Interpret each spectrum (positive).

{"id": "S1", "precursor": 434.3228, "z": "1+", "peaks": [[434.3248, 724, "C21H44N3O6+ precursor"], [416.3122, 127, "C21H42N3O5+ loss of H2O"], [398.3017, 214, "C21H40N3O4+ loss of 2 H2O"], [272.2695, 240, "C15H34N3O+"], [255.2431, 157, "C15H31N2O+"], [241.2275, 578, "C14H29N2O+"], [227.2120, 135, "C13H27N2O+"], [198.1853, 320, "C12H24NO+"], [196.1697, 152, "C12H22NO+"], [112.1121, 95, "C7H14N+"], [98.0964, 243, "C6H12N+"], [84.0809, 806, "C5H10N+"], [72.0811, 109, "C4H10N+"], [70.0655, 1000, "C4H8N+"]]}
Result: Likely formula C21H43N3O6 ([M+H]+, ion C21H44N3O6+). Elutes at 478 s.

{"id": "S2", "precursor": 283.2010, "z": "1+", "peaks": [[283.2014, 1000, "C15H27N2O3+ precursor"], [265.1910, 27, "C15H25N2O2+ loss of H2O"], [255.1703, 53, "C13H23N2O3+ loss of C2H4"], [237.1600, 232, "C13H21N2O2+ loss of C2H6O"], [219.1496, 371, "C13H19N2O+ loss of C2H8O2"], [191.1544, 114, "C12H19N2+ loss of C3H8O3"], [121.0762, 20, "C7H9N2+"], [108.0683, 28], [107.0605, 33, "C6H7N2+"], [70.0655, 21, "C4H8N+"]]}
Result: Ion C15H27N2O3+; neutral C15H26N2O3, RDBE 4; structure open. Elutes at 499 s.

{"id": "S3", "precursor": 458.2600, "z": "1+", "peaks": [[259.0818, 106], [241.0705, 142, "C11H13O6+"], [223.0610, 85, "C11H11O5+"], [163.0606, 136, "C6H11O5+"], [147.1381, 1000, "C8H19O2+"], [145.0498, 470, "C6H9O4+"], [133.0496, 440, "C5H9O4+"], [127.0391, 446, "C6H7O3+"], [115.0391, 448, "C5H7O3+"], [109.0285, 96, "C6H5O2+"], [97.0286, 836, "C5H5O2+"], [85.1014, 333, "C6H13+"], [85.0286, 962, "C4H5O2+"], [73.0288, 830, "C3H5O2+"]]}
Result: Likely formula C19H36O11 ([M+NH4]+, ion C19H40NO11+). Class: Organooxygen compounds. Elutes at 532 s.
Chance of each structure for C19H36O11 [M+NH4]+: CCCCCCOCCOC1OC(COC2OCC(O)C(O)C2O)C(O)C(O)C1O (in silico), p=0.10; not listed, p=0.90

{"id": "S4", "precursor": 317.1208, "z": "1+", "peaks": [[317.1208, 1000, "C12H22NaO8+ precursor"], [203.0527, 47, "C6H12NaO6+"], [185.0423, 140, "C6H10NaO5+"], [155.0681, 151, "C6H12NaO3+"], [85.0286, 10, "C4H5O2+"]]}
Result: Likely formula C12H22O8 ([M+Na]+, ion C12H22NaO8+). Elutes at 493 s.

{"id": "S5", "precursor": 184.0606, "z": "1+", "peaks": [[184.0605, 45, "C8H10NO4+ precursor"], [156.0291, 141, "C6H6NO4+ loss of C2H4"], [110.0237, 1000, "C5H4NO2+ loss of C3H6O2"], [83.0129, 281, "C4H3O2+"], [82.0289, 103, "C4H4NO+"]]}
Result: Ion formula C8H10NO4+; adduct and structure open. Elutes at 478 s.

{"id": "S6", "precursor": 457.1553, "z": "1+", "peaks": [[447.3487, 127], [147.0766, 88], [145.0498, 502, "C6H9O4+"], [133.0497, 126, "C5H9O4+"], [130.0502, 171], [127.0392, 360, "C6H7O3+"], [115.0392, 501, "C5H7O3+"], [109.0287, 79, "C6H5O2+"], [97.0286, 671, "C5H5O2+"], [91.0391, 99, "C3H7O3+"], [86.0966, 76], [85.0286, 1000, "C4H5O2+"], [84.0446, 215], [73.0288, 570, "C3H5O2+"]]}
Result: Ion formula C17H29O14+; adduct and structure open. Class: Organooxygen compounds. Elutes at 509 s.

{"id": "S7", "precursor": 626.4266, "z": "1+", "peaks": [[626.4280, 204, "C34H60NO9+ precursor"], [608.4173, 115, "C34H58NO8+ loss of H2O"], [594.4012, 432, "C33H56NO8+ loss of CH4O"], [435.2746, 491, "C25H39O6+"], [273.2214, 157, "C19H29O+"], [255.2109, 1000, "C19H27+"], [174.1491, 131, "C9H20NO2+"], [173.1328, 114, "C13H17+"], [161.1327, 557, "C12H17+"], [159.1171, 158, "C12H15+"], [147.1170, 263, "C11H15+"], [145.1014, 127, "C11H13+"], [91.0391, 137, "C3H7O3+"], [85.0286, 141, "C4H5O2+"]]}
Result: Likely formula C34H59NO9 ([M+H]+, ion C34H60NO9+). Class: Steroids and steroid derivatives. Elutes at 502 s.

{"id": "S8", "precursor": 328.2958, "z": "1+", "peaks": [[328.2956, 1000, "C18H38N3O2+ precursor"], [310.2845, 253, "C18H36N3O+ loss of H2O"], [272.2693, 611, "C15H34N3O+ loss of C3H4O"], [255.2430, 439, "C15H31N2O+ loss of C3H7NO"], [254.2114, 137, "C15H28NO2+ loss of C3H10N2"], [241.2275, 293, "C14H29N2O+ loss of C4H9NO"], [198.1853, 449, "C12H24NO+"], [129.1386, 107, "C7H17N2+"], [127.1118, 123, "C8H15O+"], [123.1168, 89, "C9H15+"], [112.1121, 521, "C7H14N+"], [84.0809, 485, "C5H10N+"], [72.0810, 175, "C4H10N+"], [70.0654, 263, "C4H8N+"]]}
Result: Ion formula probably C18H38N3O2+. Elutes at 480 s.

{"id": "S9", "precursor": 590.4048, "z": "1+", "peaks": [[590.4065, 1000, "C34H56NO7+ precursor"], [572.3955, 135, "C34H54NO6+ loss of H2O"], [255.2107, 64, "C19H27+"], [173.1329, 26, "C13H17+"], [161.1328, 114, "C12H17+"], [159.1171, 36, "C12H15+"], [147.1170, 61, "C11H15+"], [138.1280, 64, "C9H16N+"], [107.0860, 31, "C8H11+"], [105.0702, 36, "C8H9+"], [97.0649, 27, "C6H9O+"], [97.0286, 32, "C5H5O2+"], [85.0287, 42, "C4H5O2+"], [73.0289, 27, "C3H5O2+"]]}
Result: Ion formula C34H56NO7+; adduct and structure open. Class: Steroids and steroid derivatives. Elutes at 507 s.

{"id": "S10", "precursor": 259.2127, "z": "1+", "peaks": [[259.2127, 1000, "C12H27N4O2+ precursor"], [242.1862, 87, "C12H24N3O2+ loss of NH3"], [228.1706, 36, "C11H22N3O2+ loss of CH5N"], [203.1755, 124, "C10H23N2O2+ loss of C2H4N2"], [186.1489, 719, "C10H20NO2+ loss of C2H7N3"], [185.1648, 323, "C10H21N2O+ loss of C2H6N2O"], [168.1132, 90], [145.1057, 93], [144.1019, 139, "C7H14NO2+"], [130.0863, 105, "C6H12NO2+"], [85.0842, 105], [84.0809, 204, "C5H10N+"], [73.0650, 128, "C4H9O+"], [72.0810, 101, "C4H10N+"]]}
Result: Ion formula C12H27N4O2+; adduct and structure open. Elutes at 482 s.

{"id": "S11", "precursor": 898.4803, "z": "1+", "peaks": [[898.4807, 860, "C45H72NO17+ precursor"], [253.1952, 356, "C19H25+"], [159.1172, 192, "C12H15+"], [157.1014, 281, "C12H13+"], [147.1170, 214, "C11H15+"], [145.1012, 140, "C11H13+"], [145.0497, 174, "C6H9O4+"], [143.0858, 132, "C11H11+"], [142.1228, 161, "C8H16NO+"], [133.1013, 151, "C10H13+"], [127.0391, 325, "C6H7O3+"], [109.0285, 154, "C6H5O2+"], [97.0285, 500, "C5H5O2+"], [85.0286, 1000, "C4H5O2+"]]}
Result: Ion formula C45H72NO17+; adduct and structure open. Class: Steroids and steroid derivatives. Elutes at 502 s.

{"id": "S12", "precursor": 586.2711, "z": "1+", "peaks": [[447.3476, 71], [247.1177, 609, "C11H19O6+"], [205.0710, 366, "C8H13O6+"], [187.0602, 216, "C8H11O5+"], [181.0861, 594, "C10H13O3+"], [145.0498, 96, "C6H9O4+"], [127.0390, 329, "C6H7O3+"], [109.0286, 278, "C6H5O2+"], [99.0440, 46, "C5H7O2+"], [97.0285, 414, "C5H5O2+"], [85.0650, 1000, "C5H9O+"], [85.0286, 172, "C4H5O2+"]]}
Result: Likely formula C24H40O15 ([M+NH4]+, ion C24H44NO15+). Elutes at 526 s.

{"id": "S13", "precursor": 233.0658, "z": "1+", "peaks": [[233.0655, 139, "C9H13O7+ precursor"], [187.0239, 89, "C7H7O6+ loss of C2H6O"], [173.0446, 111, "C7H9O5+ loss of C2H4O2"], [160.0367, 49], [159.0289, 1000, "C6H7O5+ loss of C3H6O2"], [131.0340, 179, "C5H7O4+"], [103.0390, 595, "C4H7O3+"], [89.0234, 65, "C3H5O3+"], [87.0441, 204, "C4H7O2+"], [75.0443, 415, "C3H7O2+"], [75.0079, 83, "C2H3O3+"], [73.0286, 49, "C3H5O2+"], [71.0130, 216, "C3H3O2+"]]}
Result: Ion formula C9H13O7+; adduct and structure open. Elutes at 482 s.

{"id": "S14", "precursor": 437.2365, "z": "1+", "peaks": [[437.2372, 943, "C21H33N4O6+ precursor"], [391.1635, 50], [279.1701, 119, "C15H23N2O3+"], [254.1503, 142, "C12H20N3O3+"], [173.1289, 75, "C8H17N2O2+"], [166.0864, 73, "C9H12NO2+"], [131.0817, 45, "C5H11N2O2+"], [120.0809, 125, "C8H10N+"], [86.0966, 1000, "C5H12N+"], [84.0810, 125, "C5H10N+"]]}
Result: Likely formula C21H32N4O6 ([M+H]+, ion C21H33N4O6+). Elutes at 492 s.

{"id": "S15", "precursor": 729.4422, "z": "1+", "peaks": [[417.3373, 344, "C27H45O3+"], [399.3264, 1000, "C27H43O2+"], [381.3156, 501, "C27H41O+"], [273.2214, 517, "C19H29O+"], [271.2056, 803, "C19H27O+"], [255.2109, 487, "C19H27+"], [253.1951, 324, "C19H25+"], [161.1327, 191, "C12H17+"], [159.1171, 241, "C12H15+"], [157.1014, 229, "C12H13+"], [109.1014, 440, "C8H13+"], [99.0806, 699, "C6H11O+"], [85.0286, 215, "C4H5O2+"], [81.0701, 449, "C6H9+"]]}
Result: Ion formula C38H65O13+; adduct and structure open. Elutes at 520 s.

{"id": "S16", "precursor": 464.2128, "z": "1+", "peaks": [[303.0499, 443], [259.0813, 118, "C11H15O7+"], [153.0913, 391, "C9H13O2+"], [145.0499, 428, "C6H9O4+"], [135.0807, 1000, "C9H11O+"], [133.0498, 343, "C5H9O4+"], [127.0392, 354, "C6H7O3+"], [115.0392, 418, "C5H7O3+"], [109.0286, 117, "C6H5O2+"], [107.0494, 349, "C7H7O+"], [97.0286, 774, "C5H5O2+"], [95.0493, 426, "C6H7O+"], [85.0286, 950, "C4H5O2+"], [73.0288, 807, "C3H5O2+"]]}
Result: Likely formula C20H30O11 ([M+NH4]+, ion C20H34NO11+). Elutes at 511 s.

{"id": "S17", "precursor": 478.3895, "z": "1+", "peaks": [[478.3898, 177, "C29H52NO4+ precursor"], [460.3798, 98, "C29H50NO3+ loss of H2O"], [432.3476, 349, "C27H46NO3+ loss of C2H6O"], [317.0663, 111], [273.2213, 1000, "C19H29O+"], [255.2109, 307, "C19H27+"], [188.1646, 120, "C10H22NO2+"], [173.1326, 48, "C13H17+"], [161.1328, 535, "C12H17+"], [159.1172, 77, "C12H15+"], [147.1170, 112, "C11H15+"], [145.1013, 50, "C11H13+"], [107.0856, 56, "C8H11+"], [95.0857, 42, "C7H11+"]]}
Result: Ion formula C29H52NO4+; adduct and structure open. Class: Steroids and steroid derivatives. Elutes at 510 s.

{"id": "S18", "precursor": 310.2372, "z": "1+", "peaks": [[310.2365, 1000, "C18H32NO3+ precursor"], [292.2260, 486, "C18H30NO2+ loss of H2O"], [292.1557, 38], [264.2287, 31], [238.1809, 36, "C14H24NO2+ loss of C4H8O"], [156.1023, 31, "C8H14NO2+"], [138.1278, 137, "C9H16N+"], [112.0871, 27], [109.1014, 27, "C8H13+"], [95.0855, 36, "C7H11+"], [93.0700, 32, "C7H9+"], [84.0810, 36, "C5H10N+"], [81.0700, 34, "C6H9+"], [70.0655, 81, "C4H8N+"]]}
Result: Ion formula C18H32NO3+; adduct and structure open. Elutes at 525 s.

{"id": "S19", "precursor": 344.1346, "z": "1+", "peaks": [[185.1651, 79], [165.0548, 492, "C9H9O3+"], [147.0441, 1000, "C9H7O2+"], [119.0492, 84, "C8H7O+"], [86.0965, 145], [85.0286, 141, "C4H5O2+"], [72.0811, 89]]}
Result: Ion formula C15H22NO8+; adduct and structure open. Class: Organooxygen compounds. Elutes at 487 s.

{"id": "S20", "precursor": 494.2235, "z": "1+", "peaks": [[447.3480, 46], [219.1019, 44, "C13H15O3+"], [163.0604, 79, "C6H11O5+"], [153.0912, 415, "C9H13O2+"], [145.0497, 429, "C6H9O4+"], [135.0806, 1000, "C9H11O+"], [127.0391, 313, "C6H7O3+"], [109.0286, 91, "C6H5O2+"], [107.0492, 308, "C7H7O+"], [97.0285, 244, "C5H5O2+"], [95.0493, 397, "C6H7O+"], [91.0391, 54, "C3H7O3+"], [85.0286, 897, "C4H5O2+"], [81.0337, 51, "C5H5O+"]]}
Result: Likely formula C21H32O12 ([M+NH4]+, ion C21H36NO12+). Elutes at 501 s.

{"id": "S21", "precursor": 286.2010, "z": "1+", "peaks": [[268.2273, 115], [268.1914, 69, "C15H26NO3+ loss of H2O"], [250.1801, 55, "C15H24NO2+ loss of 2 H2O"], [172.1082, 143], [114.0915, 1000, "C6H12NO+"], [109.1013, 48, "C8H13+"], [98.0966, 74, "C6H12N+"], [97.0650, 52, "C6H9O+"], [96.0809, 271, "C6H10N+"], [83.0493, 87, "C5H7O+"], [81.0701, 52, "C6H9+"], [81.0575, 51], [79.0545, 300, "C6H7+"], [72.0448, 48, "C3H6NO+"]]}
Result: Ion formula C15H28NO4+; adduct and structure open. Elutes at 495 s.

{"id": "S22", "precursor": 338.2325, "z": "1+", "peaks": [[338.2328, 47, "C19H32NO4+ precursor"], [292.1906, 1000, "C17H26NO3+ loss of C2H6O"], [274.1801, 167, "C17H24NO2+ loss of C2H8O2"], [151.0995, 107, "C9H13NO+•"], [150.0916, 107, "C9H12NO+"], [70.0655, 90, "C4H8N+"]]}
Result: Ion formula C19H32NO4+; adduct and structure open. Elutes at 524 s.

{"id": "S23", "precursor": 464.3736, "z": "1+", "peaks": [[464.3741, 225, "C28H50NO4+ precursor"], [446.3631, 69, "C28H48NO3+ loss of H2O"], [432.3479, 383, "C27H46NO3+ loss of CH4O"], [273.2213, 1000, "C19H29O+"], [255.2109, 360, "C19H27+"], [174.1492, 87, "C9H20NO2+"], [173.1327, 47, "C13H17+"], [161.1328, 611, "C12H17+"], [159.1172, 87, "C12H15+"], [147.1171, 109, "C11H15+"], [145.1013, 51, "C11H13+"], [107.0857, 53, "C8H11+"], [105.0701, 47, "C8H9+"], [95.0855, 47, "C7H11+"]]}
Result: Ion formula C28H50NO4+; adduct and structure open. Class: Steroids and steroid derivatives. Elutes at 503 s.

{"id": "S24", "precursor": 736.4276, "z": "1+", "peaks": [[736.4281, 1000, "C39H62NO12+ precursor"], [253.1953, 234, "C19H25+"], [159.1172, 90, "C12H15+"], [157.1015, 176, "C12H13+"], [147.1169, 105, "C11H15+"], [145.1014, 66, "C11H13+"], [145.0497, 61, "C6H9O4+"], [143.0859, 59, "C11H11+"], [142.1226, 70, "C8H16NO+"], [133.1012, 83, "C10H13+"], [127.0391, 97, "C6H7O3+"], [97.0286, 167, "C5H5O2+"], [91.0392, 67, "C3H7O3+"], [85.0286, 358, "C4H5O2+"]]}
Result: Ion formula C39H62NO12+; adduct and structure open. Class: Steroids and steroid derivatives. Elutes at 503 s.

{"id": "S25", "precursor": 395.3384, "z": "1+", "peaks": [[395.3380, 1000, "C22H43N4O2+ precursor"], [378.3120, 115, "C22H40N3O2+ loss of NH3"], [352.3200, 564], [255.2430, 641, "C15H31N2O+"], [233.0423, 60], [195.1493, 376, "C11H19N2O+"], [184.1697, 578, "C11H22NO+"], [152.1309, 382], [130.1228, 75, "C7H16NO+"], [127.1119, 65, "C8H15O+"], [124.0757, 75, "C7H10NO+"], [112.1122, 67, "C7H14N+"], [111.0917, 376, "C6H11N2+"], [84.0809, 159, "C5H10N+"]]}
Result: Likely formula C22H42N4O2 ([M+H]+, ion C22H43N4O2+). Elutes at 481 s.

{"id": "S26", "precursor": 708.4315, "z": "1+", "peaks": [[708.4330, 1000, "C38H62NO11+ precursor"], [255.2108, 208, "C19H27+"], [173.1327, 61, "C13H17+"], [161.1327, 181, "C12H17+"], [159.1171, 66, "C12H15+"], [147.1169, 102, "C11H15+"], [145.1013, 66, "C11H13+"], [142.1230, 52, "C8H16NO+"], [115.0391, 80, "C5H7O3+"], [107.0858, 53, "C8H11+"], [105.0699, 56, "C8H9+"], [97.0286, 109, "C5H5O2+"], [85.0286, 82, "C4H5O2+"], [73.0287, 233, "C3H5O2+"]]}
Result: Likely formula C38H61NO11 ([M+H]+, ion C38H62NO11+). Elutes at 505 s.

{"id": "S27", "precursor": 304.2480, "z": "1+", "peaks": [[304.2477, 917, "C16H34NO4+ precursor"], [286.2374, 1000, "C16H32NO3+ loss of H2O"], [268.2273, 107, "C16H30NO2+ loss of 2 H2O"], [250.2163, 119, "C16H28NO+ loss of 3 H2O"], [226.2173, 78, "C14H28NO+ loss of C2H6O3"], [224.2376, 297, "C15H30N+ loss of CH4O4"], [130.0863, 97, "C6H12NO2+"], [118.0499, 162, "C4H8NO3+"], [109.1013, 125, "C8H13+"], [95.0856, 229, "C7H11+"], [84.0810, 123, "C5H10N+"], [83.0857, 72, "C6H11+"], [81.0701, 216, "C6H9+"], [72.0810, 93, "C4H10N+"]]}
Result: Likely formula C16H33NO4 ([M+H]+, ion C16H34NO4+). Elutes at 485 s.

{"id": "S28", "precursor": 327.2279, "z": "1+", "peaks": [[327.2279, 1000, "C17H31N2O4+ precursor"], [309.2169, 39, "C17H29N2O3+ loss of H2O"], [299.1963, 111, "C15H27N2O4+ loss of C2H4"], [281.1859, 185, "C15H25N2O3+ loss of C2H6O"], [263.1754, 120, "C15H23N2O2+ loss of C2H8O2"], [237.1606, 14, "C13H21N2O2+ loss of C4H10O2"], [235.1809, 19, "C14H23N2O+ loss of C3H8O3"], [219.1496, 41], [191.1546, 18, "C12H19N2+"], [108.0683, 10], [85.0287, 12, "C4H5O2+"]]}
Result: Ion formula probably C17H31N2O4+. Elutes at 497 s.

{"id": "S29", "precursor": 321.1908, "z": "1+", "peaks": [[321.1917, 593, "C16H25N4O3+ precursor"], [304.1654, 69, "C16H22N3O3+ loss of NH3"], [248.1283, 107, "C14H18NO3+ loss of C2H7N3"], [247.1440, 106, "C14H19N2O2+ loss of C2H6N2O"], [216.1232, 73], [202.1073, 111], [177.0547, 1000, "C10H9O3+"], [145.0285, 324, "C9H5O2+"], [143.0942, 86], [129.1022, 69, "C6H13N2O+"], [128.1182, 170, "C6H14N3+"], [123.1169, 107, "C9H15+"], [84.0809, 88, "C5H10N+"], [81.0701, 79, "C6H9+"]]}
Result: Likely formula C16H24N4O3 ([M+H]+, ion C16H25N4O3+). Elutes at 477 s.
Chance of each structure for C16H24N4O3 [M+H]+: CNC(=N)NCCCCNC(=O)C=Cc1ccc(O)c(OC)c1 (in silico), p=0.09; COc1cc(C=CC(=O)NCCCCCNC(=N)N)ccc1O (in silico), p=0.05; not listed, p=0.86

{"id": "S30", "precursor": 430.2286, "z": "1+", "peaks": [[412.3213, 387], [271.2047, 80], [259.0810, 118], [241.0708, 88], [223.0605, 81, "C11H11O5+"], [145.0497, 425, "C6H9O4+"], [133.0498, 309, "C5H9O4+"], [127.0391, 309, "C6H7O3+"], [119.1068, 1000, "C6H15O2+"], [115.0391, 418, "C5H7O3+"], [97.0285, 798, "C5H5O2+"], [85.0286, 770, "C4H5O2+"], [84.0810, 107], [73.0287, 631, "C3H5O2+"]]}
Result: Likely formula C17H32O11 ([M+NH4]+, ion C17H36NO11+). Elutes at 491 s.

{"id": "S31", "precursor": 472.2906, "z": "1+", "peaks": [[472.2952, 168, "C24H42NO8+ precursor"], [454.2801, 1000, "C24H40NO7+ loss of H2O"], [436.2700, 626, "C24H38NO6+ loss of 2 H2O"], [418.2588, 109, "C24H36NO5+ loss of 3 H2O"], [388.2489, 141, "C23H34NO4+ loss of CH8O4"], [310.2363, 110], [248.1648, 113, "C15H22NO2+"], [161.0687, 214], [97.1013, 94, "C7H13+"], [95.0856, 94, "C7H11+"], [87.0316, 204], [81.0701, 128, "C6H9+"], [81.0337, 98, "C5H5O+"], [79.0546, 95, "C6H7+"]]}
Result: Ion formula C24H42NO8+; adduct and structure open. Elutes at 526 s.

{"id": "S32", "precursor": 289.2018, "z": "1+", "peaks": [[289.2022, 1000, "C16H25N4O+ precursor"], [272.1760, 135, "C16H22N3O+ loss of NH3"], [258.1599, 139, "C15H20N3O+ loss of CH5N"], [233.1653, 99, "C14H21N2O+ loss of C2H4N2"], [216.1382, 331, "C14H18NO+ loss of C2H7N3"], [215.1548, 143, "C14H19N2+ loss of C2H6N2O"], [176.1074, 71, "C11H14NO+"], [174.1280, 285, "C12H16N+"], [174.0919, 87, "C11H12NO+"], [162.0917, 108, "C10H12NO+"], [146.0966, 113, "C10H12N+"], [120.0809, 305, "C8H10N+"], [111.0918, 74, "C6H11N2+"], [72.0811, 498, "C4H10N+"]]}
Result: Level 4: C16H24N4O | [M+H]+. Elutes at 514 s.

{"id": "S33", "precursor": 474.3065, "z": "1+", "peaks": [[474.3114, 90, "C24H44NO8+ precursor"], [456.2961, 1000, "C24H42NO7+ loss of H2O"], [438.2855, 706, "C24H40NO6+ loss of 2 H2O"], [420.2748, 107, "C24H38NO5+ loss of 3 H2O"], [390.2643, 177, "C23H36NO4+ loss of CH8O4"], [312.2530, 153, "C18H34NO3+"], [250.1802, 256, "C15H24NO2+"], [161.0685, 138], [97.1013, 80, "C7H13+"], [97.0285, 90, "C5H5O2+"], [87.0316, 130], [81.0701, 98, "C6H9+"], [81.0337, 78, "C5H5O+"], [79.0545, 74, "C6H7+"]]}
Result: Ion formula C24H44NO8+; adduct and structure open. Elutes at 531 s.

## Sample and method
Source: Solanum lycopersicum
MS platform: Q Exactive
Preparation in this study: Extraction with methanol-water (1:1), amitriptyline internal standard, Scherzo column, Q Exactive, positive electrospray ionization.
Sample: extract: methanol-water (1:1); time: 1 days post planting; material: Seedling; method: Scherzo column, positive ESI, Q Exactive
Study: Tomato Endophyte Positive Mode
Accession: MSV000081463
